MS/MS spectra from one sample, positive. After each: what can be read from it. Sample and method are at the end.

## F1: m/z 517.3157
517.3156   100 C30H45O7+ (precursor)
499.3033   16 C30H43O6+
173.1324   10 C13H17+
203.1433   6 C14H19O+
219.1378   6 C14H19O2+
159.1171   5 C12H15+
185.1294   5
189.1277   5 C13H17O+
500.3086   5
177.0922   4
Result: Composition C30H45O7+; not identified further. It comes off at 229 s.

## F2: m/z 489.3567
489.3561   100 C30H49O5+ (precursor)
205.1587   57 C14H21O+
187.1472   43 C14H19+
223.1686   34 C14H23O2+
175.1483   32 C13H19+
121.1009   25
145.1018   22
247.1684   20 C16H23O2+
177.1633   20 C13H21+
133.1009   17
Result: Composition C30H49O5+; not identified further. Likely class: Prenol lipids. It comes off at 251 s.

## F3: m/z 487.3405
487.3416   100 C30H47O5+ (precursor)
221.1537   86 C14H21O2+
187.1481   68 C14H19+
203.1436   48 C14H19O+
175.1483   41 C13H19+
145.1011   38
147.1176   37
133.1006   34
119.0856   32 C9H11+
469.3320   31 C30H45O4+
Result: Ion formula probably C30H47O5+. It comes off at 270 s.

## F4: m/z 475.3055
457.2931   100 C28H41O5+
175.1475   91 C13H19+
171.1174   86 C13H15+
413.3045   81 C27H41O3+
473.3223   78
173.1320   76 C13H17+
201.1274   76 C14H17O+
205.1567   74
145.1013   70
107.0862   67 C8H11+
Result: Composition C28H43O6+; not identified further. It comes off at 278 s.
Structure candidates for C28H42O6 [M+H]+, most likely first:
Ambruticin, CCC1OC(C(C)=CC(C)C=CC2C(C)C2C=CC2OC(CC(=O)O)CC(O)C2O)CC=C1C 0.28
not listed 0.72

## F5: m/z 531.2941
513.2830   100 C30H41O7+
185.1308   91
439.2833   87 C28H39O4+
145.1001   85
529.3318   79
201.1275   78 C14H17O+
529.2658   78
177.0904   74 C11H13O2+
471.2745   73 C28H39O6+
529.2443   69
Result: Composition C30H43O8+; not identified further. It comes off at 279 s.

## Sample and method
Species: Atta texana
MS platform: maXis
Study design: A laboratory Atta texana fungus garden fed maple leaves was deconstructed into maple leaves, four fungus garden layers (A to D, top to bottom) and three trash locations (top, middle, bottom). Extracts were profiled by LC-MS/MS to map how molecules change as plant material passes through the garden.
Run details: method: C18 reversed phase LC, maXis Q-TOF, ESI positive; extract: dichloromethane-methanol (2:1); material: fungus garden; setting: fungus garden layer D
Data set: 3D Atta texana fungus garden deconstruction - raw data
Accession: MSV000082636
